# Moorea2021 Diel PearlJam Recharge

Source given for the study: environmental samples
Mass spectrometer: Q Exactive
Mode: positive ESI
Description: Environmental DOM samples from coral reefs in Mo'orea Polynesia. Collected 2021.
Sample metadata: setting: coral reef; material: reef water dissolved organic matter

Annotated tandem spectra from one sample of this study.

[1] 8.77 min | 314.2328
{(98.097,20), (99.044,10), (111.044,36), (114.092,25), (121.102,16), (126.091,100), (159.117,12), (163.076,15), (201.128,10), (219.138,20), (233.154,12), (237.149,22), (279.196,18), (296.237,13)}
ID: Ion formula C17H32NO4+; adduct and structure open. Estimated probability 0.91.
Peak assignments: m/z 279.196 C17H27O3+ (loss of H2O + NH3); m/z 237.149 C14H21O3+ (loss of C3H11NO); m/z 233.154 C15H21O2+ (loss of C2H11NO2); m/z 219.138 C14H19O2+ (loss of C3H13NO2); m/z 201.128 C14H17O+; m/z 163.076 C10H11O2+; m/z 159.117 C12H15+; m/z 121.102 C9H13+; m/z 111.044 C6H7O2+; m/z 99.044 C5H7O2+

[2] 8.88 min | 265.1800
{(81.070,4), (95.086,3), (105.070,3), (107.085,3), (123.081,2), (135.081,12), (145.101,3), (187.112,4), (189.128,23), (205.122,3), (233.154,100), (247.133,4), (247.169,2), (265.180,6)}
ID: Ion formula C16H25O3+; adduct and structure open. Estimated probability 1.00.
Peak assignments: m/z 265.180 C16H25O3+ (precursor); m/z 233.154 C15H21O2+ (loss of CH4O); m/z 189.128 C13H17O+ (loss of C3H8O2); m/z 135.081 C9H11O+

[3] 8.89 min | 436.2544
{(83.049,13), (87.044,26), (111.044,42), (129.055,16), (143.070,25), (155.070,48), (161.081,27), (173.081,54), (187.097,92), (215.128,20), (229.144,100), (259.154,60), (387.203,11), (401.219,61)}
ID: C20H38NO9+; most likely C20H34O9 as [M+NH4]+. No structure assigned. Estimated probability 0.98.
Peak assignments: m/z 401.219 C20H33O8+ (loss of H2O + NH3); m/z 387.203 C19H31O8+ (loss of CH7NO); m/z 259.154 C13H23O5+; m/z 229.144 C12H21O4+; m/z 215.128 C11H19O4+; m/z 187.097 C9H15O4+; m/z 173.081 C8H13O4+; m/z 161.081 C7H13O4+; m/z 155.070 C8H11O3+; m/z 143.070 C7H11O3+; m/z 129.055 C6H9O3+; m/z 111.044 C6H7O2+; m/z 87.044 C4H7O2+; m/z 83.049 C5H7O+

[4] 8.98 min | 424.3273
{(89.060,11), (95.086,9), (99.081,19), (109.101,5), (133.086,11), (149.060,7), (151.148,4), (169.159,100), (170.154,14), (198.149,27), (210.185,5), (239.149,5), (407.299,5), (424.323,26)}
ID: Ion formula C21H46NO7+; adduct and structure open. Likely class: Organooxygen compounds. Estimated probability 0.98.
Peak assignments: m/z 424.323 C21H46NO7+ (precursor); m/z 239.149 C10H23O6+; m/z 210.185 C13H24NO+; m/z 198.149 C11H20NO2+; m/z 170.154 C10H20NO+; m/z 169.159 C11H21O+; m/z 151.148 C11H19+; m/z 149.060 C9H9O2+; m/z 133.086 C6H13O3+; m/z 109.101 C8H13+; m/z 99.081 C6H11O+; m/z 95.086 C7H11+; m/z 89.060 C4H9O2+

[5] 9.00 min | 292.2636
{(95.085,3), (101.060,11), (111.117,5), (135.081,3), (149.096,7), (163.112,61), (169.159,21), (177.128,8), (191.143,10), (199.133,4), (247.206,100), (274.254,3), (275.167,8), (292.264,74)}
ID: Ion formula C19H34NO+; adduct and structure open. Estimated probability 0.99.
Peak assignments: m/z 292.264 C19H34NO+ (precursor); m/z 247.206 C17H27O+ (loss of C2H7N); m/z 191.143 C13H19O+; m/z 177.128 C12H17O+; m/z 169.159 C11H21O+; m/z 163.112 C11H15O+; m/z 149.096 C10H13O+; m/z 111.117 C8H15+

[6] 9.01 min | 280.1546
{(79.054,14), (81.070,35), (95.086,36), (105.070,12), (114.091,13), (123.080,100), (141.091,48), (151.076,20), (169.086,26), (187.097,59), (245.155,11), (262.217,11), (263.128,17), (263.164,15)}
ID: Ion formula C15H22NO4+; adduct and structure open. Estimated probability 1.00.
Peak assignments: m/z 263.128 C15H19O4+ (loss of NH3); m/z 187.097 C9H15O4+ (loss of C6H7N); m/z 169.086 C9H13O3+; m/z 151.076 C9H11O2+; m/z 141.091 C8H13O2+; m/z 123.080 C8H11O+; m/z 105.070 C8H9+; m/z 95.086 C7H11+; m/z 81.070 C6H9+; m/z 79.054 C6H7+

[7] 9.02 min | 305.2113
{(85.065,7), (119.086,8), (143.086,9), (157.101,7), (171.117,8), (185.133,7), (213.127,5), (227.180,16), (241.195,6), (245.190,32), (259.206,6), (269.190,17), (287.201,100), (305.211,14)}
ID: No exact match. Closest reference: hydroxyprogesterone, CC(=O)C1(O)CCC2C3CCC4=CC(=O)CCC4(C)C3CCC21C ([M+H]+ 331.2268), shifted by -26.0157 (-C2H2). That gives C19H28O3 ([M+H]+). The link is tentative.
Peak assignments: m/z 305.211 C19H29O3+ (precursor); m/z 287.201 C19H27O2+ (loss of H2O); m/z 269.190 C19H25O+ (loss of 2 H2O); m/z 259.206 C18H27O+ (loss of CH2O2); m/z 245.190 C17H25O+ (loss of C2H4O2); m/z 241.195 C18H25+ (loss of CH2O2 + H2O); m/z 227.180 C17H23+ (loss of C2H6O3); m/z 185.133 C14H17+; m/z 171.117 C13H15+; m/z 157.101 C12H13+; m/z 119.086 C9H11+

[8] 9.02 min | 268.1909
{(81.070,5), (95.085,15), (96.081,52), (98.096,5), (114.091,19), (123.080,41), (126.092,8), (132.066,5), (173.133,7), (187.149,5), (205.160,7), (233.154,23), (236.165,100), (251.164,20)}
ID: Ion formula C15H26NO3+; adduct and structure open. Estimated probability 1.00.
Peak assignments: m/z 251.164 C15H23O3+ (loss of NH3); m/z 236.165 C14H22NO2+ (loss of CH4O); m/z 233.154 C15H21O2+ (loss of H2O + NH3); m/z 187.149 C14H19+ (loss of CH7NO3); m/z 173.133 C13H17+ (loss of C2H9NO3); m/z 132.066 C5H10NO3+; m/z 126.092 C7H12NO+; m/z 123.080 C8H11O+; m/z 114.091 C6H12NO+; m/z 98.096 C6H12N+; m/z 96.081 C6H10N+; m/z 95.085 C7H11+; m/z 81.070 C6H9+

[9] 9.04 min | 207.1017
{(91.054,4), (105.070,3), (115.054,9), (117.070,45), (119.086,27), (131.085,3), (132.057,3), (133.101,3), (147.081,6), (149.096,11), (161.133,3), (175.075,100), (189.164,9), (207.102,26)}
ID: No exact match. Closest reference: Sinapyl alcohol, COc1cc(C=CCO)cc(OC)c1O ([M+H-H2O]+ 193.0859), shifted by +14.0157 (+CH2). That gives C12H15O3+. The formula is firmer than the structure.
Peak assignments: m/z 207.102 C12H15O3+ (precursor); m/z 175.075 C11H11O2+ (loss of CH4O); m/z 147.081 C10H11O+ (loss of C2H4O2); m/z 119.086 C9H11+ (loss of C3H4O3); m/z 117.070 C9H9+ (loss of C3H6O3); m/z 115.054 C9H7+ (loss of C3H8O3); m/z 105.070 C8H9+; m/z 91.054 C7H7+

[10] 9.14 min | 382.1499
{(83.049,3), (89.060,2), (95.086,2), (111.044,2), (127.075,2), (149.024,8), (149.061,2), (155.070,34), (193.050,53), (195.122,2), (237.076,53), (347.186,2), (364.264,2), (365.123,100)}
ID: C18H24NO8+; most likely C18H20O8 as [M+NH4]+. No structure assigned. Estimated probability 0.93.
Peak assignments: m/z 365.123 C18H21O8+ (loss of NH3); m/z 237.076 C12H13O5+; m/z 193.050 C10H9O4+; m/z 155.070 C8H11O3+; m/z 149.024 C8H5O3+
Structure candidates for C18H20O8 [M+NH4]+, most likely first: O=C1CCCCC(=O)OCCOC(=O)c2cccc(c2)C(=O)OCCO1 (0.15); O=C1CCCCC(=O)OCCOC(=O)c2ccccc2C(=O)OCCO1 (in silico) (0.05); O=C1CCCCC(=O)OCCOC(=O)c2ccc(cc2)C(=O)OCCO1 (in silico) (0.03); not listed (0.77)

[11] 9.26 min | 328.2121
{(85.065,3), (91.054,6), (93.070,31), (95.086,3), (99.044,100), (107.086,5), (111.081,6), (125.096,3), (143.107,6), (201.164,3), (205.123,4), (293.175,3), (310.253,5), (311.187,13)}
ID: C17H30NO5+; most likely C17H26O5 as [M+NH4]+. No structure assigned. Estimated probability 0.94.
Peak assignments: m/z 143.107 C8H15O2+; m/z 111.081 C7H11O+; m/z 107.086 C8H11+; m/z 99.044 C5H7O2+; m/z 93.070 C7H9+; m/z 91.054 C7H7+

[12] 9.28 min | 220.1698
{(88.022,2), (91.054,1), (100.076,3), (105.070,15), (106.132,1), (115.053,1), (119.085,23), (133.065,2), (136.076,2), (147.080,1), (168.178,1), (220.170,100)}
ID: C14H22NO+; most likely C14H21NO as [M+H]+. No structure assigned. Estimated probability 0.97.
Peak assignments: m/z 220.170 C14H22NO+ (precursor); m/z 147.080 C10H11O+ (loss of C4H11N); m/z 136.076 C8H10NO+ (loss of C6H12); m/z 133.065 C9H9O+ (loss of C5H13N); m/z 119.085 C9H11+; m/z 105.070 C8H9+; m/z 100.076 C5H10NO+; m/z 91.054 C7H7+

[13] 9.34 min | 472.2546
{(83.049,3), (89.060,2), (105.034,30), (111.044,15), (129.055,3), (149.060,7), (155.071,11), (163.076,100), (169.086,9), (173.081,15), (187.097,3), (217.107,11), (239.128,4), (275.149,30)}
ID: C23H38NO9+; most likely C23H34O9 as [M+NH4]+. No structure assigned. Likely class: Benzene and substituted derivatives. Estimated probability 0.97.
Peak assignments: m/z 275.149 C13H23O6+; m/z 239.128 C13H19O4+; m/z 217.107 C10H17O5+; m/z 173.081 C8H13O4+; m/z 169.086 C9H13O3+; m/z 163.076 C10H11O2+; m/z 155.071 C8H11O3+; m/z 149.060 C9H9O2+; m/z 111.044 C6H7O2+; m/z 105.034 C7H5O+

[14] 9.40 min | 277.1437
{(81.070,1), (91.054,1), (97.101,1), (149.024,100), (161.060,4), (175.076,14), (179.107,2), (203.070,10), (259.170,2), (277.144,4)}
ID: Ion formula C16H21O4+; adduct and structure open. Estimated probability 1.00.
Peak assignments: m/z 277.144 C16H21O4+ (precursor); m/z 203.070 C12H11O3+ (loss of C4H10O); m/z 175.076 C11H11O2+; m/z 149.024 C8H5O3+

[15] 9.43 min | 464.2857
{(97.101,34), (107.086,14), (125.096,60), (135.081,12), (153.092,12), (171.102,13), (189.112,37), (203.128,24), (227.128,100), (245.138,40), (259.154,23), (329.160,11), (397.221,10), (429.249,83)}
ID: C22H42NO9+; most likely C22H38O9 as [M+NH4]+. No structure assigned. Estimated probability 1.00.
Peak assignments: m/z 429.249 C22H37O8+ (loss of H2O + NH3); m/z 397.221 C21H33O7+ (loss of CH9NO2); m/z 259.154 C13H23O5+; m/z 245.138 C12H21O5+; m/z 227.128 C12H19O4+; m/z 203.128 C10H19O4+; m/z 189.112 C9H17O4+; m/z 171.102 C9H15O3+; m/z 153.092 C9H13O2+; m/z 135.081 C9H11O+; m/z 125.096 C8H13O+; m/z 107.086 C8H11+; m/z 97.101 C7H13+
Structure candidates for C22H38O9 [M+NH4]+, most likely first: COC(=O)CCCCCCCC(=O)OCC(O)COC(=O)CCCCCCCC(=O)O (in silico) (0.05); COC(=O)CCCCCCCC(=O)OC(CO)COC(=O)CCCCCCCC(=O)O (in silico) (0.04); COC(=O)CCCCCCCC(=O)OCC(CO)OC(=O)CCCCCCCC(=O)O (in silico) (0.04); not listed (0.87)

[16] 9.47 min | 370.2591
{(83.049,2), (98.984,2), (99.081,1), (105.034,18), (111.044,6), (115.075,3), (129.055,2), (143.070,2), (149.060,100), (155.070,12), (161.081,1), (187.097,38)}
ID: Ion formula C20H36NO5+; adduct and structure open. Likely class: Benzene and substituted derivatives. Estimated probability 0.93.
Peak assignments: m/z 187.097 C9H15O4+; m/z 155.070 C8H11O3+; m/z 149.060 C9H9O2+; m/z 111.044 C6H7O2+; m/z 105.034 C7H5O+

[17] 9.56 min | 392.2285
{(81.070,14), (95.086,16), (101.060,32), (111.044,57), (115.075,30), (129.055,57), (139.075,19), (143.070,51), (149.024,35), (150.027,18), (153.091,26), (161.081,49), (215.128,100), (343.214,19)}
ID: C18H34NO8+; most likely C18H30O8 as [M+NH4]+. No structure assigned. Estimated probability 0.97.
Peak assignments: m/z 215.128 C11H19O4+; m/z 161.081 C7H13O4+; m/z 153.091 C9H13O2+; m/z 149.024 C8H5O3+; m/z 143.070 C7H11O3+; m/z 139.075 C8H11O2+; m/z 129.055 C6H9O3+; m/z 115.075 C6H11O2+; m/z 111.044 C6H7O2+; m/z 101.060 C5H9O2+; m/z 95.086 C7H11+; m/z 81.070 C6H9+

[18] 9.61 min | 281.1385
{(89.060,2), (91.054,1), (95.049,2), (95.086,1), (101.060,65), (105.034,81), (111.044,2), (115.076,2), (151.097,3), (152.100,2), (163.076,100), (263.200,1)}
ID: C15H21O5+; most likely C15H20O5 as [M+H]+. No structure assigned. Likely class: Benzene and substituted derivatives. Estimated probability 0.98.
Peak assignments: m/z 163.076 C10H11O2+; m/z 105.034 C7H5O+; m/z 101.060 C5H9O2+

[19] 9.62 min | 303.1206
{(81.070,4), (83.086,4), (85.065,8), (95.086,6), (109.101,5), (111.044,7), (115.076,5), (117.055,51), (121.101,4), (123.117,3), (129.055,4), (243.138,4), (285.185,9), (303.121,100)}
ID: C15H20NaO5+; most likely C15H20O5 as [M+Na]+. No structure assigned. Estimated probability 0.93.
Peak assignments: m/z 303.121 C15H20NaO5+ (precursor); m/z 129.055 C6H9O3+; m/z 123.117 C9H15+; m/z 121.101 C9H13+; m/z 117.055 C5H9O3+; m/z 115.076 C6H11O2+; m/z 111.044 C6H7O2+; m/z 109.101 C8H13+; m/z 95.086 C7H11+; m/z 85.065 C5H9O+; m/z 83.086 C6H11+; m/z 81.070 C6H9+

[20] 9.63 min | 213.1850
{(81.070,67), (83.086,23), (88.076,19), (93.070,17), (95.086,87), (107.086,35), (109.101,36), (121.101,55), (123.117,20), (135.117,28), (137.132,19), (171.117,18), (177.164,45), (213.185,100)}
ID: Ion formula C13H25O2+; adduct and structure open. Estimated probability 1.00.
Peak assignments: m/z 213.185 C13H25O2+ (precursor); m/z 177.164 C13H21+ (loss of 2 H2O); m/z 137.132 C10H17+ (loss of C3H8O2); m/z 135.117 C10H15+ (loss of C3H10O2); m/z 123.117 C9H15+ (loss of C4H10O2); m/z 109.101 C8H13+; m/z 107.086 C8H11+; m/z 95.086 C7H11+; m/z 93.070 C7H9+; m/z 83.086 C6H11+; m/z 81.070 C6H9+

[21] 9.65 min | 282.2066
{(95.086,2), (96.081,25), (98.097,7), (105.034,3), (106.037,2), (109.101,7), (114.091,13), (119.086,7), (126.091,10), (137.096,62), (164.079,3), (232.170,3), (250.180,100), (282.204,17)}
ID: Ion formula C16H28NO3+; adduct and structure open. Estimated probability 0.99.
Peak assignments: m/z 282.204 C16H28NO3+ (precursor); m/z 250.180 C15H24NO2+ (loss of CH4O); m/z 137.096 C9H13O+; m/z 126.091 C7H12NO+; m/z 119.086 C9H11+; m/z 114.091 C6H12NO+; m/z 109.101 C8H13+; m/z 98.097 C6H12N+; m/z 96.081 C6H10N+

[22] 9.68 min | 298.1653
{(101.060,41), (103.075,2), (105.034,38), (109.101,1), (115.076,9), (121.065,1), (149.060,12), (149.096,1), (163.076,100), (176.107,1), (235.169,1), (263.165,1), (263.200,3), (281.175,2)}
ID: Ion formula C15H24NO5+; adduct and structure open. Estimated probability 0.95.
Peak assignments: m/z 163.076 C10H11O2+; m/z 149.060 C9H9O2+; m/z 115.076 C6H11O2+; m/z 105.034 C7H5O+; m/z 101.060 C5H9O2+

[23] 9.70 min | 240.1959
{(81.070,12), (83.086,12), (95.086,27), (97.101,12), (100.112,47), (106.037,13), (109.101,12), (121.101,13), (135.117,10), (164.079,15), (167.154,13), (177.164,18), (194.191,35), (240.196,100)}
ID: Ion formula C14H26NO2+; adduct and structure open. Estimated probability 0.97.
Peak assignments: m/z 240.196 C14H26NO2+ (precursor); m/z 194.191 C13H24N+ (loss of CH2O2); m/z 177.164 C13H21+ (loss of CH5NO2); m/z 135.117 C10H15+; m/z 121.101 C9H13+; m/z 109.101 C8H13+; m/z 100.112 C6H14N+; m/z 97.101 C7H13+; m/z 95.086 C7H11+; m/z 83.086 C6H11+; m/z 81.070 C6H9+

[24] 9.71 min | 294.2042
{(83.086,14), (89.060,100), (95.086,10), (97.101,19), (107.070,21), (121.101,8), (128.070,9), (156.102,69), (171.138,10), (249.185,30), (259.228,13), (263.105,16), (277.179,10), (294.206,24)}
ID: Ion formula C15H29NNaO3+; adduct and structure open. This ion alone may not settle the call. Estimated probability 0.94.
Peak assignments: m/z 294.206 C15H29NNaO3+ (precursor); m/z 171.138 C10H19O2+; m/z 156.102 C8H14NO2+; m/z 128.070 C6H10NO2+; m/z 121.101 C9H13+; m/z 107.070 C4H11O3+; m/z 97.101 C7H13+; m/z 95.086 C7H11+; m/z 83.086 C6H11+

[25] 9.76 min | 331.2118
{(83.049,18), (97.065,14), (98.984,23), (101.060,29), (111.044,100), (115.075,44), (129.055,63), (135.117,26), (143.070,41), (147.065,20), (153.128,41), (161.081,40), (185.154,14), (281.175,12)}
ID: Ion formula C17H31O6+; adduct and structure open. Likely class: Fatty Acyls. Estimated probability 1.00.
Peak assignments: m/z 281.175 C16H25O4+ (loss of CH6O2); m/z 185.154 C11H21O2+; m/z 161.081 C7H13O4+; m/z 153.128 C10H17O+; m/z 147.065 C6H11O4+; m/z 143.070 C7H11O3+; m/z 135.117 C10H15+; m/z 129.055 C6H9O3+; m/z 115.075 C6H11O2+; m/z 111.044 C6H7O2+; m/z 101.060 C5H9O2+; m/z 97.065 C6H9O+; m/z 83.049 C5H7O+

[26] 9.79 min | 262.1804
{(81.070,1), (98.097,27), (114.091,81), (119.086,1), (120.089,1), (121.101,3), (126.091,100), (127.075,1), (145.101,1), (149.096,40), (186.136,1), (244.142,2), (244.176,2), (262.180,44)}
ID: Ion formula C16H24NO2+; adduct and structure open. Estimated probability 0.98.
Peak assignments: m/z 262.180 C16H24NO2+ (precursor); m/z 149.096 C10H13O+; m/z 126.091 C7H12NO+; m/z 114.091 C6H12NO+; m/z 98.097 C6H12N+

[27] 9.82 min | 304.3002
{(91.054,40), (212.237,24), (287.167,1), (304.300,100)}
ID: Ion formula C21H38N+; adduct and structure open. Likely class: Benzene and substituted derivatives. Estimated probability 1.00.
Peak assignments: m/z 304.300 C21H38N+ (precursor); m/z 212.237 C14H30N+ (loss of C7H8); m/z 91.054 C7H7+

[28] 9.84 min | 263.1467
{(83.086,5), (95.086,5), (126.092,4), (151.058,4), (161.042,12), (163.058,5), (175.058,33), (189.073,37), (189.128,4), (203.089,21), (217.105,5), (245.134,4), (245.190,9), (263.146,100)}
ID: C16H23OS+; most likely C16H22OS as [M+H]+. No structure assigned. Estimated probability 0.79.
Peak assignments: m/z 263.146 C16H23OS+ (precursor); m/z 217.105 C14H17S+ (loss of C2H6O); m/z 203.089 C13H15S+ (loss of C3H8O); m/z 189.128 C13H17O+ (loss of C3H6S); m/z 189.073 C12H13S+ (loss of C4H10O); m/z 175.058 C11H11S+ (loss of C5H12O); m/z 163.058 C10H11S+; m/z 161.042 C10H9S+; m/z 151.058 C9H11S+; m/z 95.086 C7H11+; m/z 83.086 C6H11+
Structure candidates for C16H22OS [M+H]+, most likely first: CC1(C)CCCC2(C)c3ccccc3S(=O)CC12 (in silico) (0.11); not listed (0.89)

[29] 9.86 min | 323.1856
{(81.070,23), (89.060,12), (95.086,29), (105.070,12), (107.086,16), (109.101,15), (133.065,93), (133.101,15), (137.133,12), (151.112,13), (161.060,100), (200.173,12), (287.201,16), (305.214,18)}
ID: C18H27O5+; most likely C18H26O5 as [M+H]+. No structure assigned. Estimated probability 0.93.
Peak assignments: m/z 161.060 C10H9O2+; m/z 151.112 C10H15O+; m/z 137.133 C10H17+; m/z 133.101 C10H13+; m/z 133.065 C9H9O+; m/z 109.101 C8H13+; m/z 107.086 C8H11+; m/z 105.070 C8H9+; m/z 95.086 C7H11+; m/z 81.070 C6H9+

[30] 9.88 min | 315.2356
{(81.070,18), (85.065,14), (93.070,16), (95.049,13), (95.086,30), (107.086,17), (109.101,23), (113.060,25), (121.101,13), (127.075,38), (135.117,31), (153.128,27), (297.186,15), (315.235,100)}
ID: Best formula C18H34O2S as [M+H]+; not identified further.
Peak assignments: m/z 315.235 C18H35O2S+ (precursor); m/z 153.128 C10H17O+; m/z 135.117 C10H15+; m/z 127.075 C7H11O2+; m/z 121.101 C9H13+; m/z 113.060 C6H9O2+; m/z 109.101 C8H13+; m/z 107.086 C8H11+; m/z 95.086 C7H11+; m/z 95.049 C6H7O+; m/z 93.070 C7H9+; m/z 85.065 C5H9O+; m/z 81.070 C6H9+
